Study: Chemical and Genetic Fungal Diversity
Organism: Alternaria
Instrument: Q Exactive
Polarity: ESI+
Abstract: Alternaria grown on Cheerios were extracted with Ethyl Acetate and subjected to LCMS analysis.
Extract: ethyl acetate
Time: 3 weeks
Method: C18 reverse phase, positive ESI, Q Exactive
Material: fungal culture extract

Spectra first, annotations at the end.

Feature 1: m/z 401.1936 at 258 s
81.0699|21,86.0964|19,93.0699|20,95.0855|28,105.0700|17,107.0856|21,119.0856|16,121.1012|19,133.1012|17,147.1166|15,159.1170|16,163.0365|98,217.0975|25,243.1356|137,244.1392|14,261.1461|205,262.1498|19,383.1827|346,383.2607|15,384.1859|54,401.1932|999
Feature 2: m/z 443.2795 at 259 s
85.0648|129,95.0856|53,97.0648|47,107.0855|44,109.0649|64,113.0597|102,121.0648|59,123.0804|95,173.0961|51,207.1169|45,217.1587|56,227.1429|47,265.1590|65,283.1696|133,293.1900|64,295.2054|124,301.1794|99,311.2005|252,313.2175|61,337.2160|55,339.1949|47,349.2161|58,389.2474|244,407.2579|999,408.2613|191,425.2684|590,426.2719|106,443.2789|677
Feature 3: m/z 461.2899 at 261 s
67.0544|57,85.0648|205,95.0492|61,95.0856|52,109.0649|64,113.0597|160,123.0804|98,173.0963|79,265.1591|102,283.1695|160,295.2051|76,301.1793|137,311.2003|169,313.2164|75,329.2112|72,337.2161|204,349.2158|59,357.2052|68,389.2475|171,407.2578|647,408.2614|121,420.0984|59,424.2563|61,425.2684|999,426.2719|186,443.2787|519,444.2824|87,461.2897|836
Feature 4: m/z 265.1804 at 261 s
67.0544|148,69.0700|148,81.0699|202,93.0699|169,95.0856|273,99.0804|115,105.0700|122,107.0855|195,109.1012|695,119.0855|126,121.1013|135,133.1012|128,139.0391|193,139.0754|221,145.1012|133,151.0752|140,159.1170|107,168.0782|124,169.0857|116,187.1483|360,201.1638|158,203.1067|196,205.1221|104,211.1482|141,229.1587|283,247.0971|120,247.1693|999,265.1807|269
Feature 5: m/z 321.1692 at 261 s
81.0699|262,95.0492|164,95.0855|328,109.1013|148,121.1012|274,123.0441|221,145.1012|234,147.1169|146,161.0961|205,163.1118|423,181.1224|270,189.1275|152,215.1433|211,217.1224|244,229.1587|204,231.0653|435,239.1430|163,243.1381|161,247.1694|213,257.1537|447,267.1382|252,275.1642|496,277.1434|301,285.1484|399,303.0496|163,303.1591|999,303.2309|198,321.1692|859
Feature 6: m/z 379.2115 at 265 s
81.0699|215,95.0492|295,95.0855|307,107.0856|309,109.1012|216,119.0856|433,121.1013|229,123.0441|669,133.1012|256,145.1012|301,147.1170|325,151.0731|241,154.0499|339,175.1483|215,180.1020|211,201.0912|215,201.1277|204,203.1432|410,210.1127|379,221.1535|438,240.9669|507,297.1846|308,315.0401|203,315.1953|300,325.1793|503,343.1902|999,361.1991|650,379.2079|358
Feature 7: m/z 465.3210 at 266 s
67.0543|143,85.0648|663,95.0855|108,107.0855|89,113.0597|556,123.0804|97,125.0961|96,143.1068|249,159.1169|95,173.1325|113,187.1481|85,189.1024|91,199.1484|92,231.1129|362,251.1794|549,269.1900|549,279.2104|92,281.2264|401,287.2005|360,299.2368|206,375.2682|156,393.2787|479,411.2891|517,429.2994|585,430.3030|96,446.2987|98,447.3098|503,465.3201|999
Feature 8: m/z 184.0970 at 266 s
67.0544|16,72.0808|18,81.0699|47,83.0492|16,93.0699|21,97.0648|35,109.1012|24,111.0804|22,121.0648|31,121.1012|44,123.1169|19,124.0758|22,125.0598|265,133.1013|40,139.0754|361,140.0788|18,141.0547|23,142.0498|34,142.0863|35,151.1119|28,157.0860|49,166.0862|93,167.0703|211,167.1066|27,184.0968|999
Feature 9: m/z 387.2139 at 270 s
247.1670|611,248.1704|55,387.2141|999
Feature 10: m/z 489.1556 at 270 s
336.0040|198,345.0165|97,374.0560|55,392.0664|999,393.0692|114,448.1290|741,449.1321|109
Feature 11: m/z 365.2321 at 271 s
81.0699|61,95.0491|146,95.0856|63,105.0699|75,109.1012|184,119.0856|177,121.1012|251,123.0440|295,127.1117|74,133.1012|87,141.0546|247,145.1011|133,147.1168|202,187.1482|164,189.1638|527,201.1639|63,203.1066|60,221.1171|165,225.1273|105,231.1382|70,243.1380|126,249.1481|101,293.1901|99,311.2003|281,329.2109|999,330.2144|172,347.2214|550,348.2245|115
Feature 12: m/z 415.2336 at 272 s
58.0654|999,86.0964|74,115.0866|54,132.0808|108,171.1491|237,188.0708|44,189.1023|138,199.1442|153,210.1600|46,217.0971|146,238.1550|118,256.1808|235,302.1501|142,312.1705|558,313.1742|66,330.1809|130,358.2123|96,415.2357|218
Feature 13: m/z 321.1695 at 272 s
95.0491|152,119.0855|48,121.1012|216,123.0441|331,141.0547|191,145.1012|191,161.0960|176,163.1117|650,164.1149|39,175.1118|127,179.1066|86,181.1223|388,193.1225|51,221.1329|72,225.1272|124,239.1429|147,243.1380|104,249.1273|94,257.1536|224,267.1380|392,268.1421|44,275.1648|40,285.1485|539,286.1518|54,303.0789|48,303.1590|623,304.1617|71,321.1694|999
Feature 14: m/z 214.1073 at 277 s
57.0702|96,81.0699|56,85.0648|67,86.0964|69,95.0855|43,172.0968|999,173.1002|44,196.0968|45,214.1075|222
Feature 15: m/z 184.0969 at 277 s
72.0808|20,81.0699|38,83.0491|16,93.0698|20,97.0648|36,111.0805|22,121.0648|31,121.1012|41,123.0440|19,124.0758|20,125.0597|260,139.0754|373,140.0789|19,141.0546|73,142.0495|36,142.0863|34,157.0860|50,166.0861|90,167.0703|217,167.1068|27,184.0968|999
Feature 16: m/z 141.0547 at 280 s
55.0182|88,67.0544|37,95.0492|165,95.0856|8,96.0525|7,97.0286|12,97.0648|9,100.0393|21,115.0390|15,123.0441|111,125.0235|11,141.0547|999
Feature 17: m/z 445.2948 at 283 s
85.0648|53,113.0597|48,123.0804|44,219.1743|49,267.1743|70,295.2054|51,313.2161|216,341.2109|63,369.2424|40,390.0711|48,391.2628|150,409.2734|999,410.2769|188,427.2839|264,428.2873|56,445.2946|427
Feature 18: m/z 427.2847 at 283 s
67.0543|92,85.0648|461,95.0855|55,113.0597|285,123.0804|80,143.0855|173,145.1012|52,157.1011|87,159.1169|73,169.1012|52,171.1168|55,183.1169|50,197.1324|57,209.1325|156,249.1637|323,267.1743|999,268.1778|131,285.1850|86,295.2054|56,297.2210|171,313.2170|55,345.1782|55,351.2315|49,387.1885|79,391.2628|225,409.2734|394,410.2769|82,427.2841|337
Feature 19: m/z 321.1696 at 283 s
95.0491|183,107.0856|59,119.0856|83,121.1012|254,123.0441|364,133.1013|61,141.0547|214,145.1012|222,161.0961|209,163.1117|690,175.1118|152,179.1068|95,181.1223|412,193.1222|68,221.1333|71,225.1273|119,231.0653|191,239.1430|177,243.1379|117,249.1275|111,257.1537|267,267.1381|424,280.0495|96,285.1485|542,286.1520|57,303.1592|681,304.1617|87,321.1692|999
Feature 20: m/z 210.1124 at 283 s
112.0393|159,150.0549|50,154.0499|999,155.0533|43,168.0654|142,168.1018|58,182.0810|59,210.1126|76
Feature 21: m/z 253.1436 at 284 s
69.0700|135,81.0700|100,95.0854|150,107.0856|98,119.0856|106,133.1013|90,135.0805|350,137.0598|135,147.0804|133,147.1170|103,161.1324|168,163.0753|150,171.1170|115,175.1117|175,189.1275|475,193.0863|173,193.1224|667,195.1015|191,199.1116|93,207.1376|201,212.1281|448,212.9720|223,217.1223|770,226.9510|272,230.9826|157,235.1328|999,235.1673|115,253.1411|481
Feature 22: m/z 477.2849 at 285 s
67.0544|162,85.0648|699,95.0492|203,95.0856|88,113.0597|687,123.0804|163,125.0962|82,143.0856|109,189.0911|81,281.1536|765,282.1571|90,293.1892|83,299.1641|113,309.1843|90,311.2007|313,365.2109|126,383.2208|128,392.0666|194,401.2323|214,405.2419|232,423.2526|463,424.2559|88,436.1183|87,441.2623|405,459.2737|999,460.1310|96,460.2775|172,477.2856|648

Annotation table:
1 (401.1936): Likely formula C21H30O6 ([M+Na]+, ion C21H30NaO6+).
Fragment ions: 81.0699 = C6H9+; 93.0699 = C7H9+; 95.0855 = C7H11+; 105.0700 = C8H9+; 107.0856 = C8H11+; 119.0856 = C9H11+; 133.1012 = C10H13+; 147.1166 = C11H15+; 159.1170 = C12H15+; 163.0365 = C7H8NaO3+; 243.1356 = C14H20NaO2+; 261.1461 = C14H22NaO3+; 383.1827 = C21H28NaO5+ (loss of H2O); 401.1932 = C21H30NaO6+ (precursor)
2 (443.2795): Ion formula C27H39O5+; adduct and structure open.
Fragment ions: 85.0648 = C5H9O+; 95.0856 = C7H11+; 97.0648 = C6H9O+; 107.0855 = C8H11+; 109.0649 = C7H9O+; 113.0597 = C6H9O2+; 121.0648 = C8H9O+; 123.0804 = C8H11O+; 173.0961 = C12H13O+; 207.1169 = C16H15+; 217.1587 = C15H21O+; 227.1429 = C16H19O+; 265.1590 = C19H21O+; 283.1696 = C19H23O2+; 293.1900 = C21H25O+; 295.2054 = C21H27O+; 301.1794 = C19H25O3+; 311.2005 = C21H27O2+; 337.2160 = C23H29O2+; 339.1949 = C22H27O3+; 349.2161 = C24H29O2+ (loss of C3H10O3); 389.2474 = C27H33O2+ (loss of 3 H2O); 407.2579 = C27H35O3+ (loss of 2 H2O); 425.2684 = C27H37O4+ (loss of H2O); 443.2789 = C27H39O5+ (precursor)
3 (461.2899): Ion formula C27H41O6+; adduct and structure open.
Fragment ions: 67.0544 = C5H7+; 85.0648 = C5H9O+; 95.0492 = C6H7O+; 95.0856 = C7H11+; 109.0649 = C7H9O+; 113.0597 = C6H9O2+; 123.0804 = C8H11O+; 173.0963 = C12H13O+; 283.1695 = C19H23O2+; 295.2051 = C21H27O+; 301.1793 = C19H25O3+; 311.2003 = C21H27O2+; 313.2164 = C21H29O2+; 329.2112 = C21H29O3+; 349.2158 = C24H29O2+; 357.2052 = C22H29O4+; 389.2475 = C27H33O2+ (loss of H8O4); 407.2578 = C27H35O3+ (loss of 3 H2O); 425.2684 = C27H37O4+ (loss of 2 H2O); 443.2787 = C27H39O5+ (loss of H2O); 461.2897 = C27H41O6+ (precursor)
4 (265.1804): Ion formula C16H25O3+; adduct and structure open.
Fragment ions: 67.0544 = C5H7+; 69.0700 = C5H9+; 81.0699 = C6H9+; 93.0699 = C7H9+; 95.0856 = C7H11+; 99.0804 = C6H11O+; 105.0700 = C8H9+; 107.0855 = C8H11+; 109.1012 = C8H13+; 119.0855 = C9H11+; 133.1012 = C10H13+; 139.0391 = C7H7O3+; 139.0754 = C8H11O2+; 145.1012 = C11H13+; 151.0752 = C9H11O2+; 159.1170 = C12H15+; 168.0782 = C9H12O3+•; 169.0857 = C9H13O3+ (loss of C7H12); 187.1483 = C14H19+ (loss of C2H6O3); 201.1638 = C15H21+ (loss of CH2O2 + H2O); 203.1067 = C13H15O2+ (loss of C3H10O); 205.1221 = C13H17O2+ (loss of C3H8O); 211.1482 = C16H19+ (loss of 3 H2O); 229.1587 = C16H21O+ (loss of 2 H2O); 247.1693 = C16H23O2+ (loss of H2O); 265.1807 = C16H25O3+ (precursor)
5 (321.1692): Likely formula C18H24O5 ([M+H]+, ion C18H25O5+).
Fragment ions: 81.0699 = C6H9+; 95.0492 = C6H7O+; 95.0855 = C7H11+; 109.1013 = C8H13+; 123.0441 = C7H7O2+; 145.1012 = C11H13+; 147.1169 = C11H15+; 161.0961 = C11H13O+; 163.1118 = C11H15O+; 181.1224 = C11H17O2+; 189.1275 = C13H17O+; 215.1433 = C15H19O+; 217.1224 = C14H17O2+; 229.1587 = C16H21O+ (loss of C2H4O4); 239.1430 = C17H19O+ (loss of CH6O4); 243.1381 = C16H19O2+ (loss of C2H6O3); 247.1694 = C16H23O2+ (loss of C2H2O3); 257.1537 = C17H21O2+ (loss of CH2O2 + H2O); 267.1382 = C18H19O2+ (loss of 3 H2O); 275.1642 = C17H23O3+ (loss of CH2O2); 277.1434 = C16H21O4+ (loss of C2H4O); 285.1484 = C18H21O3+ (loss of 2 H2O); 303.1591 = C18H23O4+ (loss of H2O); 321.1692 = C18H25O5+ (precursor)
6 (379.2115): Likely formula C21H30O6 ([M+H]+, ion C21H31O6+).
Fragment ions: 81.0699 = C6H9+; 95.0492 = C6H7O+; 95.0855 = C7H11+; 107.0856 = C8H11+; 109.1012 = C8H13+; 119.0856 = C9H11+; 123.0441 = C7H7O2+; 133.1012 = C10H13+; 145.1012 = C11H13+; 147.1170 = C11H15+; 175.1483 = C13H19+; 201.0912 = C13H13O2+; 201.1277 = C14H17O+; 203.1432 = C14H19O+; 221.1535 = C14H21O2+; 297.1846 = C20H25O2+ (loss of CH6O4); 315.1953 = C20H27O3+ (loss of CH2O2 + H2O); 325.1793 = C21H25O3+ (loss of 3 H2O); 343.1902 = C21H27O4+ (loss of 2 H2O); 379.2079 = C21H31O6+ (precursor)
7 (465.3210): Ion formula C27H45O6+; adduct and structure open.
Fragment ions: 67.0543 = C5H7+; 85.0648 = C5H9O+; 95.0855 = C7H11+; 107.0855 = C8H11+; 113.0597 = C6H9O2+; 123.0804 = C8H11O+; 125.0961 = C8H13O+; 143.1068 = C8H15O2+; 159.1169 = C12H15+; 173.1325 = C13H17+; 187.1481 = C14H19+; 199.1484 = C15H19+; 251.1794 = C19H23+; 287.2005 = C19H27O2+; 299.2368 = C21H31O+; 375.2682 = C27H35O+ (loss of H10O5); 393.2787 = C27H37O2+ (loss of H8O4); 411.2891 = C27H39O3+ (loss of 3 H2O); 429.2994 = C27H41O4+ (loss of 2 H2O); 447.3098 = C27H43O5+ (loss of H2O); 465.3201 = C27H45O6+ (precursor)
8 (184.0970): Likely formula C9H13NO3 ([M+H]+, ion C9H14NO3+).
Fragment ions: 67.0544 = C5H7+; 72.0808 = C4H10N+; 81.0699 = C6H9+; 83.0492 = C5H7O+; 93.0699 = C7H9+ (loss of C2H5NO3); 97.0648 = C6H9O+ (loss of C3H5NO2); 109.1012 = C8H13+ (loss of CHNO3); 111.0804 = C7H11O+ (loss of C2H3NO2); 121.0648 = C8H9O+ (loss of CH5NO2); 124.0758 = C7H10NO+ (loss of C2H4O2); 125.0598 = C7H9O2+ (loss of C2H5NO); 139.0754 = C8H11O2+ (loss of CH3NO); 141.0547 = C7H9O3+ (loss of C2H5N); 142.0498 = C6H8NO3+ (loss of C3H6); 142.0863 = C7H12NO2+ (loss of C2H2O); 157.0860 = C8H13O3+ (loss of HCN); 166.0862 = C9H12NO2+ (loss of H2O); 167.0703 = C9H11O3+ (loss of NH3); 184.0968 = C9H14NO3+ (precursor)
Structure candidates for C9H13NO3 [M+H]+, most likely first: 3-Aipta, CC(=O)C1=C(O)C(C(C)C)NC1=O, p=15%; something else, p=85%
9 (387.2139): Likely formula C21H32O5 ([M+Na]+, ion C21H32NaO5+).
Fragment ions: 247.1670 = C14H24NaO2+; 387.2141 = C21H32NaO5+ (precursor)
Structure candidates for C21H32O5 [M+Na]+, most likely first: Talarolutin B, CC1CC(=O)C2=C(O1)OC1(C)CCC3C(C)(C)C(O)CC(O)C3(C)C1C2, p=22%; Tricycloalternarene 6a, CC(CCC(O)C(C)(C)O)C1=CCC2(C)OC3=C(CC12)C(=O)CCC3O, p=11%; Tricycloalternarene E, CC(CO)CCCC(C)C1=CCC2(C)OC3=C(CC12O)C(=O)C(O)CC3, p=11%; Tricycloalternarene 6b, CC(CCC(O)C(C)(C)O)C1=CCC2(C)OC3=C(CC12)C(=O)C(O)CC3, p=8%; something else, p=48%
10 (489.1556): Not annotated.
11 (365.2321): Ion formula C21H33O5+; adduct and structure open.
Fragment ions: 81.0699 = C6H9+; 95.0491 = C6H7O+; 95.0856 = C7H11+; 105.0699 = C8H9+; 109.1012 = C8H13+; 119.0856 = C9H11+; 123.0440 = C7H7O2+; 127.1117 = C8H15O+; 133.1012 = C10H13+; 141.0546 = C7H9O3+; 145.1011 = C11H13+; 147.1168 = C11H15+; 187.1482 = C14H19+; 189.1638 = C14H21+; 201.1639 = C15H21+; 203.1066 = C13H15O2+; 221.1171 = C13H17O3+; 231.1382 = C15H19O2+; 249.1481 = C15H21O3+; 293.1901 = C21H25O+ (loss of H8O4); 311.2003 = C21H27O2+ (loss of 3 H2O); 329.2109 = C21H29O3+ (loss of 2 H2O); 347.2214 = C21H31O4+ (loss of H2O)
12 (415.2336): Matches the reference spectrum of Tentoxin. Formula C22H30N4O4, ion [M+H]+, structure CC(C)CC1NC(=O)C(C)N(C)C(=O)CNC(=O)C(=Cc2ccccc2)N(C)C1=O. Regioisomers cannot be ruled out by MS2.
Fragment ions: 58.0654 = C3H8N+; 86.0964 = C5H12N+; 115.0866 = C5H11N2O+; 132.0808 = C9H10N+; 171.1491 = C9H19N2O+; 188.0708 = C11H10NO2+; 189.1023 = C11H13N2O+; 199.1442 = C10H19N2O2+; 210.1600 = C11H20N3O+; 217.0971 = C12H13N2O2+; 238.1550 = C12H20N3O2+; 256.1808 = C16H22N3+; 302.1501 = C16H20N3O3+; 312.1705 = C18H22N3O2+; 330.1809 = C18H24N3O3+ (loss of C4H7NO); 358.2123 = C20H28N3O3+ (loss of C2H3NO); 415.2357 = C22H31N4O4+ (precursor)
13 (321.1695): Likely formula C18H24O5 ([M+H]+, ion C18H25O5+).
Fragment ions: 95.0491 = C6H7O+; 119.0855 = C9H11+; 123.0441 = C7H7O2+; 141.0547 = C7H9O3+; 145.1012 = C11H13+; 161.0960 = C11H13O+; 163.1117 = C11H15O+; 175.1118 = C12H15O+; 179.1066 = C11H15O2+; 181.1223 = C11H17O2+; 193.1225 = C12H17O2+; 221.1329 = C17H17+; 225.1272 = C16H17O+ (loss of C2H8O4); 239.1429 = C17H19O+ (loss of CH6O4); 243.1380 = C16H19O2+ (loss of C2H6O3); 249.1273 = C18H17O+ (loss of H8O4); 257.1536 = C17H21O2+ (loss of CH2O2 + H2O); 267.1380 = C18H19O2+ (loss of 3 H2O); 275.1648 = C17H23O3+ (loss of CH2O2); 285.1485 = C18H21O3+ (loss of 2 H2O); 303.1590 = C18H23O4+ (loss of H2O); 321.1694 = C18H25O5+ (precursor)
Structure candidates for C18H24O5 [M+H]+, most likely first: CC12CCC3C(CCC4(O)C(O)C(=O)C=CC34O)C1CCC2=O, p=4%; Tricycloalternarene L, CC(CCC(=O)O)C1=CCC2(C)OC3=C(CC12)C(=O)CCC3O, p=3%; Tricycloalternarene a, CC(CCC(=O)O)C1=CCC2(C)OC3=C(CC12)C(=O)C(O)CC3, p=3%; something else, p=90%
14 (214.1073): Ion formula C10H16NO4+; adduct and structure open.
Fragment ions: 57.0702 = C4H9+; 81.0699 = C6H9+; 85.0648 = C5H9O+; 86.0964 = C5H12N+; 95.0855 = C7H11+; 172.0968 = C8H14NO3+ (loss of C2H2O); 196.0968 = C10H14NO3+ (loss of H2O); 214.1075 = C10H16NO4+ (precursor)
15 (184.0969): Likely formula C9H13NO3 ([M+H]+, ion C9H14NO3+).
Fragment ions: 72.0808 = C4H10N+; 81.0699 = C6H9+; 83.0491 = C5H7O+; 93.0698 = C7H9+ (loss of C2H5NO3); 97.0648 = C6H9O+ (loss of C3H5NO2); 111.0805 = C7H11O+ (loss of C2H3NO2); 121.0648 = C8H9O+ (loss of CH5NO2); 123.0440 = C7H7O2+ (loss of C2H7NO); 124.0758 = C7H10NO+ (loss of C2H4O2); 125.0597 = C7H9O2+ (loss of C2H5NO); 139.0754 = C8H11O2+ (loss of CH3NO); 141.0546 = C7H9O3+ (loss of C2H5N); 142.0495 = C6H8NO3+ (loss of C3H6); 142.0863 = C7H12NO2+ (loss of C2H2O); 157.0860 = C8H13O3+ (loss of HCN); 166.0861 = C9H12NO2+ (loss of H2O); 167.0703 = C9H11O3+ (loss of NH3); 184.0968 = C9H14NO3+ (precursor)
Structure candidates for C9H13NO3 [M+H]+, most likely first: 3-Aipta, CC(=O)C1=C(O)C(C(C)C)NC1=O, p=15%; something else, p=85%
16 (141.0547): Ion formula C7H9O3+; adduct and structure open.
Fragment ions: 55.0182 = C3H3O+ (loss of C4H6O2); 67.0544 = C5H7+ (loss of C2H2O3); 95.0492 = C6H7O+ (loss of CH2O2); 97.0286 = C5H5O2+ (loss of C2H4O); 97.0648 = C6H9O+ (loss of CO2); 115.0390 = C5H7O3+ (loss of C2H2); 123.0441 = C7H7O2+ (loss of H2O); 125.0235 = C6H5O3+ (loss of CH4); 141.0547 = C7H9O3+ (precursor)
17 (445.2948): Ion formula C27H41O5+; adduct and structure open.
Fragment ions: 85.0648 = C5H9O+; 113.0597 = C6H9O2+; 123.0804 = C8H11O+; 219.1743 = C15H23O+; 267.1743 = C19H23O+; 295.2054 = C21H27O+; 313.2161 = C21H29O2+; 341.2109 = C22H29O3+; 369.2424 = C24H33O3+ (loss of C3H8O2); 391.2628 = C27H35O2+ (loss of 3 H2O); 409.2734 = C27H37O3+ (loss of 2 H2O); 427.2839 = C27H39O4+ (loss of H2O); 445.2946 = C27H41O5+ (precursor)
18 (427.2847): Ion formula C27H39O4+; adduct and structure open. Likely class: Steroids and steroid derivatives.
Fragment ions: 67.0543 = C5H7+; 85.0648 = C5H9O+; 95.0855 = C7H11+; 113.0597 = C6H9O2+; 123.0804 = C8H11O+; 143.0855 = C11H11+; 145.1012 = C11H13+; 157.1011 = C12H13+; 159.1169 = C12H15+; 169.1012 = C13H13+; 171.1168 = C13H15+; 183.1169 = C14H15+; 197.1324 = C15H17+; 209.1325 = C16H17+; 249.1637 = C19H21+; 267.1743 = C19H23O+; 285.1850 = C19H25O2+; 295.2054 = C21H27O+; 297.2210 = C21H29O+; 313.2170 = C21H29O2+; 351.2315 = C24H31O2+ (loss of C3H8O2); 391.2628 = C27H35O2+ (loss of 2 H2O); 409.2734 = C27H37O3+ (loss of H2O); 427.2841 = C27H39O4+ (precursor)
19 (321.1696): Likely formula C18H24O5 ([M+H]+, ion C18H25O5+).
Fragment ions: 95.0491 = C6H7O+; 107.0856 = C8H11+; 119.0856 = C9H11+; 123.0441 = C7H7O2+; 133.1013 = C10H13+; 141.0547 = C7H9O3+; 145.1012 = C11H13+; 161.0961 = C11H13O+; 163.1117 = C11H15O+; 175.1118 = C12H15O+; 179.1068 = C11H15O2+; 181.1223 = C11H17O2+; 193.1222 = C12H17O2+; 221.1333 = C17H17+; 225.1273 = C16H17O+ (loss of C2H8O4); 239.1430 = C17H19O+ (loss of CH6O4); 243.1379 = C16H19O2+ (loss of C2H6O3); 249.1275 = C18H17O+ (loss of H8O4); 257.1537 = C17H21O2+ (loss of CH2O2 + H2O); 267.1381 = C18H19O2+ (loss of 3 H2O); 285.1485 = C18H21O3+ (loss of 2 H2O); 303.1592 = C18H23O4+ (loss of H2O); 321.1692 = C18H25O5+ (precursor)
Structure candidates for C18H24O5 [M+H]+, most likely first: CC12CCC3C(CCC4(O)C(O)C(=O)C=CC34O)C1CCC2=O, p=4%; Tricycloalternarene L, CC(CCC(=O)O)C1=CCC2(C)OC3=C(CC12)C(=O)CCC3O, p=3%; Tricycloalternarene a, CC(CCC(=O)O)C1=CCC2(C)OC3=C(CC12)C(=O)C(O)CC3, p=3%; something else, p=90%
20 (210.1124): Ion formula C11H16NO3+; adduct and structure open.
Fragment ions: 112.0393 = C5H6NO2+ (loss of C6H10O); 150.0549 = C8H8NO2+ (loss of C3H8O); 154.0499 = C7H8NO3+ (loss of C4H8); 168.0654 = C8H10NO3+ (loss of C3H6); 168.1018 = C9H14NO2+ (loss of C2H2O); 182.0810 = C9H12NO3+ (loss of C2H4); 210.1126 = C11H16NO3+ (precursor)
21 (253.1436): Likely formula C14H20O4 ([M+H]+, ion C14H21O4+).
Fragment ions: 69.0700 = C5H9+; 81.0700 = C6H9+; 95.0854 = C7H11+; 107.0856 = C8H11+; 119.0856 = C9H11+; 133.1013 = C10H13+; 135.0805 = C9H11O+; 137.0598 = C8H9O2+; 147.0804 = C10H11O+; 147.1170 = C11H15+; 161.1324 = C12H17+ (loss of C2H4O4); 163.0753 = C10H11O2+ (loss of C4H10O2); 171.1170 = C13H15+ (loss of CH6O4); 175.1117 = C12H15O+ (loss of C2H6O3); 189.1275 = C13H17O+ (loss of CH2O2 + H2O); 193.0863 = C11H13O3+ (loss of C3H8O); 193.1224 = C12H17O2+ (loss of C2H4O2); 195.1015 = C11H15O3+ (loss of C3H6O); 199.1116 = C14H15O+ (loss of 3 H2O); 207.1376 = C13H19O2+ (loss of CH2O2); 217.1223 = C14H17O2+ (loss of 2 H2O); 235.1328 = C14H19O3+ (loss of H2O); 253.1411 = C14H21O4+ (precursor)
22 (477.2849): Ion formula C27H41O7+; adduct and structure open.
Fragment ions: 67.0544 = C5H7+; 85.0648 = C5H9O+; 95.0492 = C6H7O+; 95.0856 = C7H11+; 113.0597 = C6H9O2+; 123.0804 = C8H11O+; 125.0962 = C8H13O+; 143.0856 = C11H11+; 189.0911 = C12H13O2+; 299.1641 = C19H23O3+; 311.2007 = C21H27O2+; 365.2109 = C24H29O3+; 383.2208 = C24H31O4+ (loss of C3H10O3); 401.2323 = C24H33O5+ (loss of C3H8O2); 405.2419 = C27H33O3+ (loss of H8O4); 423.2526 = C27H35O4+ (loss of 3 H2O); 459.2737 = C27H39O6+ (loss of H2O); 477.2856 = C27H41O7+ (precursor)
